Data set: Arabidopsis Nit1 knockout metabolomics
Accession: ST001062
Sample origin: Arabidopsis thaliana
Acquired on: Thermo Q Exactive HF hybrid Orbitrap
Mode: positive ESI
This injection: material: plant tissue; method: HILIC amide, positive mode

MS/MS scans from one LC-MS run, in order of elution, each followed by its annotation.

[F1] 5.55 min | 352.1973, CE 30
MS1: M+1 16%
strong (>30%): 88.076 [C4H10NO+]
medium (5-30%): 155.070 [C8H11O3+] 173.081 [C8H13O4+]
weak (<5%): 70.065 137.060
Annotation: Ion formula C15H30NO8+; adduct and structure open.

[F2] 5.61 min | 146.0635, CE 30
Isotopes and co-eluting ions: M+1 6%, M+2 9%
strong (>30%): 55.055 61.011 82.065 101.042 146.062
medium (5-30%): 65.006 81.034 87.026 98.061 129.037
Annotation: No annotation.

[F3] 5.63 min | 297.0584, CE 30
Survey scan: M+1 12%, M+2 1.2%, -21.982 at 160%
strong (>30%): 297.058 [precursor]
medium (5-30%): 135.005 [C5H4NaO3+] 185.042 [C6H10NaO5+]
Annotation: Ion C11H14NaO8+, likely [M+Na]+ of C11H14O8; structure open.
Ranked candidates for C11H14O8 [M+Na]+: Erigeroside, O=c1ccocc1OC1OC(CO)C(O)C(O)C1O 49%; none of these 51%

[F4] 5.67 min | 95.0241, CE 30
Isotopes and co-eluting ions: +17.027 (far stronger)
strong (>30%): 95.024 [precursor]
medium (5-30%): 52.019 [C3H2N+] 67.029 [C3H3N2+] 67.054 68.013 [C3H2NO+]
weak (<5%): 55.054 68.050
Annotation: Ion formula C4H3N2O+; adduct and structure open.

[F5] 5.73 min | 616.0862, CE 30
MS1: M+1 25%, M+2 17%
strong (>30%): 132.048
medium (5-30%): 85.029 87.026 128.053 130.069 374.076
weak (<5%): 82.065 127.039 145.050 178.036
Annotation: Not annotated.

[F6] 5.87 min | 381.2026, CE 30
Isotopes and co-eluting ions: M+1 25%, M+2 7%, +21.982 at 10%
strong (>30%): 84.045 [C4H6NO+] 121.065 [C8H9O+] 129.066 [C5H9N2O2+] 130.050 [C5H8NO3+] 147.076 [C5H11N2O3+] 189.128 [C13H17O+] 217.123 [C14H17O2+]
medium (5-30%): 199.112 [C14H15O+] 252.160 [C14H22NO3+] 381.203 [precursor]
Annotation: Ion C19H29N2O6+, likely [M+H]+ of C19H28N2O6; structure open.

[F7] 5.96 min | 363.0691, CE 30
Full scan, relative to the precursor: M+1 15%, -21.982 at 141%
strong (>30%): 157.011 [C4H6NaO5+] 175.039 [C10H7O3+] 207.065 [C11H11O4+] 229.047 [C11H10NaO4+]
medium (5-30%): 119.049 [C8H7O+] 147.044 [C9H7O2+] 363.068 [precursor]
weak (<5%): 213.831 247.058
Annotation: Ion formula C15H16NaO9+; adduct and structure open.

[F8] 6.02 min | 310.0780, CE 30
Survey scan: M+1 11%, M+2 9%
strong (>30%): 148.025 [C5H10NS2+]
medium (5-30%): 310.078 [precursor]
weak (<5%): 68.050 100.022 116.053 148.047
Annotation: Tentative composition C11H20NO5S2+.
Ranked candidates for C11H19NO5S2 [M+H]+: CSC=CCC(=N)SC1OC(CO)C(O)C(O)C1O (in silico) 12%; none of these 88%

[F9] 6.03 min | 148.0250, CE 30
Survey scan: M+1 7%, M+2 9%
strong (>30%): 61.011 [C2H5S+] 68.050 [C4H6N+] 148.024 [precursor]
medium (5-30%): 80.983 [CH5S2+] 100.022 [C4H6NS+] 115.045 120.056
weak (<5%): 56.058 69.058 120.066
Annotation: Ion formula C5H10NS2+; adduct and structure open.

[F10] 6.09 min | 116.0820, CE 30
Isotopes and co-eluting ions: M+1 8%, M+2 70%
strong (>30%): 98.071 [C4H8N3+] 116.082 [precursor]
medium (5-30%): 60.056 70.065 72.056 74.060 [C3H8NO+]
weak (<5%): 57.034 [C3H5O+] 99.055
Annotation: Ion C4H10N3O+, likely [M+H]+ of C4H9N3O; structure open.
Ranked candidates for C4H9N3O [M+H]+: 2-amino-1,4,5,6-tetrahydropyrimidin-6-ol, NC1=NCCC(O)N1 34%; 2-(3-oxopropyl)guanidine, NC(N)=NCCC=O 4%; none of these 62%

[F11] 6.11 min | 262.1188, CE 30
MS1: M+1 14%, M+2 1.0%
strong (>30%): 160.076 [C10H10NO+] 262.119 [precursor]
medium (5-30%): 76.039 [C2H6NO2+]
weak (<5%): 187.087 [C11H11N2O+] 216.113 [C12H14N3O+] 230.069 244.105 245.092 247.095
Annotation: Ion C13H16N3O3+, likely [M+H]+ of C13H15N3O3; structure open.

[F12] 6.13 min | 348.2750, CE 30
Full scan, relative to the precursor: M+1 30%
strong (>30%): 60.045 [C2H6NO+] 330.264 [C18H36NO4+] 348.275 [precursor]
medium (5-30%): 95.086 [C7H11+] 276.233 [C18H30NO+] 294.243 [C18H32NO2+] 312.255 [C18H34NO3+] 330.116
weak (<5%): 107.085 [C8H11+] 312.104
Annotation: Ion C18H38NO5+, likely [M+H]+ of C18H37NO5; structure open.

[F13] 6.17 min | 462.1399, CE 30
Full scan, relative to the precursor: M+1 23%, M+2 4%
strong (>30%): 124.039 [C6H6NO2+] 207.065 [C11H11O4+] 339.108 [C16H19O8+]
medium (5-30%): 69.034 [C4H5O+] 89.060 [C4H9O2+] 175.039 [C10H7O3+] 283.175
weak (<5%): 97.028 133.086 [C6H13O3+] 147.044 [C9H7O2+]
Annotation: Tentative composition C22H24NO10+.

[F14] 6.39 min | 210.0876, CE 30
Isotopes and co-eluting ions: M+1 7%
strong (>30%): 112.051 [C4H6N3O+] 210.087 [precursor]
medium (5-30%): 99.044 [C5H7O2+] 164.107
weak (<5%): 69.034 [C4H5O+] 95.049 141.001
Annotation: Ion formula C9H12N3O3+; adduct and structure open.
Ranked candidates: Deoxycytidine, N=c1ccn(C2CC(O)C(CO)O2)c(O)n1 as [M+H-H2O]+ 30%; 2',3'-Didehydro-2',3'-dideoxycytidine, Nc1ccn(C2C=CC(CO)O2)c(=O)n1 as [M+H]+ 7%; none of these 63%

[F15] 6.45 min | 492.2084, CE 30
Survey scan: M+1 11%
strong (>30%): 85.029 [C4H5O2+] 127.039 [C6H7O3+] 163.112 [C11H15O+] 191.107 [C12H15O2+] 209.118 [C12H17O3+] 227.128 [C12H19O4+]
medium (5-30%): 105.018 [C3H5O4+] 109.029 [C6H5O2+] 145.050 [C6H9O4+] 181.122 [C11H17O2+]
Annotation: Ion C21H34NO12+, likely [M+NH4]+ of C21H30O12; structure open.

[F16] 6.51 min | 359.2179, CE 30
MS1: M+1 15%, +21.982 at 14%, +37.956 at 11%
strong (>30%): 129.066 [C5H9N2O2+] 130.050 [C5H8NO3+] 135.117 [C10H15+] 147.077 [C5H11N2O3+] 149.133 [C11H17+] 153.128 [C10H17O+] 177.127 [C12H17O+] 212.165 [C12H22NO2+] 341.208 [C17H29N2O5+]
medium (5-30%): 323.196 [C17H27N2O4+]
Annotation: Ion C17H31N2O6+, likely [M+H]+ of C17H30N2O6; structure open.
Ranked candidates for C17H30N2O6 [M+H]+: CC(=O)CCCCCCCC(O)CC(=O)NC(CCC(N)=O)C(=O)O (in silico) 13%; none of these 87%

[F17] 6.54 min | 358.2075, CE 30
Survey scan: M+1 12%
strong (>30%): 151.097 [C6H15O4+]
medium (5-30%): 89.060 [C4H9O2+] 175.039 [C10H7O3+] 207.065 358.207 [precursor]
weak (<5%): 99.044 133.086 [C6H13O3+] 147.044 161.096 178.086
Annotation: Precursor ion composition C14H32NO9+; no structure assigned.

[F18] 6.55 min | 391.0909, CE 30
strong (>30%): 196.064 [C12H8N2O+•]
weak (<5%): 391.088 [precursor]
Annotation: Ion C16H20KN2O7+, likely [M+K]+ of C16H20N2O7; structure open. This ion alone may not settle the call.

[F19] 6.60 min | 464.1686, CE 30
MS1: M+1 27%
strong (>30%): 104.107 [C5H14NO+] 184.074 [C5H15NO4P+]
medium (5-30%): 86.096 [C5H12N+] 207.066 [C11H11O4+] 258.110 [C8H21NO6P+] 281.102 [C14H17O6+] 464.168 [precursor]
weak (<5%): 112.076 [C6H10NO+] 140.070 [C7H10NO2+] 446.156
Annotation: Ion C19H31NO10P+, likely [M+H]+ of C19H30NO10P; structure open.
Ranked candidates for C19H30NO10P [M+H]+: COc1cc(C=CC(=O)OC(CO)COP(=O)([O-])OCC[N+](C)(C)C)cc(OC)c1O (in silico) 12%; COc1cc(C=CC(=O)OCC(O)COP(=O)([O-])OCC[N+](C)(C)C)cc(OC)c1O (in silico) 8%; none of these 80%

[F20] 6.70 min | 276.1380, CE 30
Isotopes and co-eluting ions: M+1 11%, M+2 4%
strong (>30%): 130.050 [C5H8NO3+] 131.053 [C6H11OS+] 276.138 [precursor]
medium (5-30%): 84.045 [C4H6NO+] 103.058 [C5H11S+] 147.077 [C5H11N2O3+] 148.079 [C6H14NOS+] 259.112 [C11H19N2O3S+]
weak (<5%): 101.071 [C4H9N2O+] 147.095 [C6H15N2S+]
Annotation: Tentative composition C11H22N3O3S+.

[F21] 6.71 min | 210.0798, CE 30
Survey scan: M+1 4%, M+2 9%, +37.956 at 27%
strong (>30%): 210.080 [precursor]
weak (<5%): 88.076 [C4H10NO+ (*N1CCOCC1)] 123.011 [C3H7O3S+] 141.000 164.083 166.054 [C5H12NO3S+]
Annotation: 3[N-Morpholino]propane sulfonic acid, O=S(=O)(O)CCCN1CCOCC1; C7H15NO4S, [M+H]+. No standard was run.
Ranked candidates for C7H15NO4S [M+H]+: 3[N-Morpholino]propane sulfonic acid, O=S(=O)(O)CCCN1CCOCC1 94%; none of these 6%

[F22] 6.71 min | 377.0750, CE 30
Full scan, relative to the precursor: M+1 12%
strong (>30%): 377.075 [precursor]
weak (<5%): 79.005 [C4HNO+•] 127.039 [C6H7O3+] 146.921 172.961 344.129 360.048 [C15H15KNO7+]
Annotation: Ion C15H18KN2O7+, likely [M+K]+ of C15H18N2O7; structure open. This ion alone may not settle the call.

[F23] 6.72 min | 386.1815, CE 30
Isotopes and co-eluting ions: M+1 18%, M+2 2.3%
strong (>30%): 165.055 [C9H9O3+]
medium (5-30%): 386.181 [precursor]
weak (<5%): 121.028 138.091 327.108
Annotation: Ion C18H28NO8+, likely [M]+ of C18H28NO8; structure open.
Ranked candidates for C18H28NO8 [M]+: C[N+](C)(C)CCOC(=O)c1ccc(OC2OC(CO)C(O)C(O)C2O)cc1 (in silico) 17%; C[N+](C)(C)CCOC(=O)c1ccccc1OC1OC(CO)C(O)C(O)C1O (in silico) 4%; none of these 79%

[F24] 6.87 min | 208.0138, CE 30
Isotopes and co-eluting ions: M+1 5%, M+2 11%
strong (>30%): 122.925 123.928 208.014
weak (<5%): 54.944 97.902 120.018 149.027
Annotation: No annotation.

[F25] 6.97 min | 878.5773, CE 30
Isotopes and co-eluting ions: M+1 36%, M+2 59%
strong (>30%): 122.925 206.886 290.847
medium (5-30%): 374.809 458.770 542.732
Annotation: No annotation.

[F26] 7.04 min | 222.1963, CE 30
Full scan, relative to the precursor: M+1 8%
strong (>30%): 134.096 [C9H12N+] 222.197 [precursor]
medium (5-30%): 70.065 [C4H8N+] 72.081 [C4H10N+] 84.081 [C5H10N+] 120.081 [C8H10N+] 153.139 [C9H17N2+]
weak (<5%): 124.112 136.113 [C9H14N+] 205.170 [C13H21N2+]
Annotation: Ion C13H24N3+, likely [M+H]+ of C13H23N3; structure open.

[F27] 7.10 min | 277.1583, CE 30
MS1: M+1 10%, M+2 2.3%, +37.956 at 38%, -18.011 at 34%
strong (>30%): 203.110 [C10H19O2S+] 213.160 [C11H21N2O2+] 277.158 [precursor]
medium (5-30%): 76.040 [C2H6NO2+] 116.058 129.066 [C5H9N2O2+] 202.126 [C10H20NOS+] 259.147 [C12H23N2O2S+] 260.132 [C12H22NO3S+]
weak (<5%): 232.137 [C11H22NO2S+]
Annotation: Ion C12H25N2O3S+, likely [M+H]+ of C12H24N2O3S; structure open.

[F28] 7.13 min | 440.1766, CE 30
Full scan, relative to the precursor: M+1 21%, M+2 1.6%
strong (>30%): 81.034 [C5H5O+]
medium (5-30%): 85.029 [C4H5O2+] 127.039 [C6H7O3+] 145.050 [C6H9O4+]
weak (<5%): 53.039 91.039 97.029 163.060 225.076 381.171
Annotation: Ion C17H30NO12+, likely [M+NH4]+ of C17H26O12; structure open.

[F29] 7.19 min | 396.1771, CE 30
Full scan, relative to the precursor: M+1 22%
strong (>30%): 234.124 [C12H16N3O2+] 396.177 [precursor]
weak (<5%): 146.060 184.073 217.097 [C12H13N2O2+]
Annotation: Ion C18H26N3O7+, likely [M+H]+ of C18H25N3O7; structure open.

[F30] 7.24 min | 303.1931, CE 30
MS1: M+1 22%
strong (>30%): 114.103 [C5H12N3+] 244.145 [C14H18N3O+] 303.193 [precursor]
medium (5-30%): 72.081 [C4H10N+] 97.076 [C5H9N2+] 131.129 [C5H15N4+] 286.166 [C15H20N5O+]
weak (<5%): 216.255 216.277 285.183 [C15H21N6+]
Annotation: Ion C15H23N6O+, likely [M+H]+ of C15H22N6O; structure open.

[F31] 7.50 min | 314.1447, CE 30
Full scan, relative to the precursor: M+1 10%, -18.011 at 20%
strong (>30%): 99.044 [C5H7O2+] 117.055 [C5H9O3+]
medium (5-30%): 71.013 85.029 [C4H5O2+] 145.050 [C6H9O4+] 150.078
weak (<5%): 57.034 [C3H5O+] 71.049 [C4H7O+] 97.029 [C5H5O2+] 127.039 [C6H7O3+]
Annotation: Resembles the [M+NH4]+ spectrum of Difructose anhydride III (OCC1OC2(COC3(CO)OC(CO)C(O)C3O2)C(O)C1O, m/z 342.1395); the precursor differs by -CO. (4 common, 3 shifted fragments) Ion C11H24NO9+, neutral C11H20O9. The scaffold is a hypothesis.

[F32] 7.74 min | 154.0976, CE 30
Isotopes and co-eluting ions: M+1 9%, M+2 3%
strong (>30%): 95.060 [C5H7N2+] 154.098 [precursor]
weak (<5%): 60.045 [C2H6NO+] 107.060 124.088 125.071 136.087
Annotation: Ion C7H12N3O+, likely [M+H]+ of C7H11N3O; structure open.
Ranked candidates for C7H11N3O [M+H]+: 4,5,6,7-tetrahydro-3H-imidazo[4,5-c]pyridin-6-ylmethanol, OCC1Cc2nc[nH]c2CN1 38%; OCN1CCc2nc[nH]c2C1 (in silico) 7%; none of these 55%

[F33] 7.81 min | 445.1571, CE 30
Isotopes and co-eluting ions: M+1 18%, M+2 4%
strong (>30%): 340.103 [C15H18NO8+] 445.157 [precursor]
medium (5-30%): 60.056 70.065 [C4H8N+] 112.087 [C5H10N3+] 130.098 [C5H12N3O+] 166.086 [C9H12NO2+] 271.140 [C11H19N4O4+]
weak (<5%): 87.079 428.130 [C17H22N3O10+]
Annotation: Tentative composition C17H25N4O10+. Likely class: Carboxylic acids and derivatives.

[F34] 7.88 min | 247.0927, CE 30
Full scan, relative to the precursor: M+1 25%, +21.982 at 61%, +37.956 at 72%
strong (>30%): 84.045 [C4H6NO+] 86.097 [C5H12N+] 118.050 [C4H8NO3+] 130.050 [C5H8NO3+]
medium (5-30%): 100.039 [C4H6NO2+] 101.023 [C4H5O3+] 138.055 [C7H8NO2+] 166.050 [C8H8NO3+] 184.061 [C8H10NO4+] 212.056 [C9H10NO5+]
Annotation: Ion C9H15N2O6+, likely [M+H]+ of C9H14N2O6; structure open. Likely class: Carboxylic acids and derivatives.
Ranked candidates for C9H14N2O6 [M+H]+: succinylglutamine, NC(=O)CCC(NC(=O)CCC(=O)O)C(=O)O 43%; 2-[(4-amino-4-oxobutanoyl)amino]pentanedioic acid, NC(=O)CCC(=O)NC(CCC(=O)O)C(=O)O 8%; none of these 49%

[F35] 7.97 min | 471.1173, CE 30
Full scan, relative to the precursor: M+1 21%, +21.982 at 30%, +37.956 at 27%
strong (>30%): 73.065 [C4H9O+] 137.063 [C5H13O2S+]
medium (5-30%): 55.055 [C4H7+] 119.053 [C5H11OS+] 127.039 [C6H7O3+]
weak (<5%): 81.034 97.028 109.028 213.039
Annotation: Best formula C17H26O13S as [M+H]+; not identified further.

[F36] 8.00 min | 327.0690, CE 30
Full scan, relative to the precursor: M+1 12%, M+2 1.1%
strong (>30%): 327.069 [precursor]
weak (<5%): 103.015 [C5H4NaO+] 132.066 147.005 [C6H4NaO3+] 165.016 [C6H6NaO4+] 185.042 [C6H10NaO5+]
Annotation: Ion C12H16NaO9+, likely [M+Na]+ of C12H16O9; structure open.
Ranked candidates for C12H16O9 [M+Na]+: O=C(O)c1ccc(COC2OC(CO)C(O)C(O)C2O)o1 (in silico) 10%; O=c1ccoc(CO)c1OC1OC(CO)C(O)C(O)C1O 4%; O=c1ccoc(COC2OC(CO)C(O)C(O)C2O)c1O (in silico) 4%; none of these 82%

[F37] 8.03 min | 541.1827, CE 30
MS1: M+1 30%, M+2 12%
strong (>30%): 179.049 192.142 [C9H22NOS+] 199.071 [C8H11N2O4+] 234.098 412.139 [C15H30N3O4S3+]
medium (5-30%): 76.022 [C2H6NS+] 162.022 [C5H8NO3S+] 170.100 [C9H16NS+] 292.086 [C11H18NO6S+] 541.182 [precursor]
Annotation: Ion C20H37N4O7S3+, likely [M+H]+ of C20H36N4O7S3; structure open.

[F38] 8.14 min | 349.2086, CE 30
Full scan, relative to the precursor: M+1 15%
strong (>30%): 112.076 [C6H10NO+] 175.108 [C7H15N2O3+] 187.062 [C9H7N4O+]
medium (5-30%): 70.065 [C4H8N+] 129.102 [C6H13N2O+] 173.140 [C7H17N4O+] 253.129 [C11H17N4O3+] 289.151 [C11H21N4O5+] 313.148 331.160
Annotation: Ion formula C14H29N4O6+; adduct and structure open.
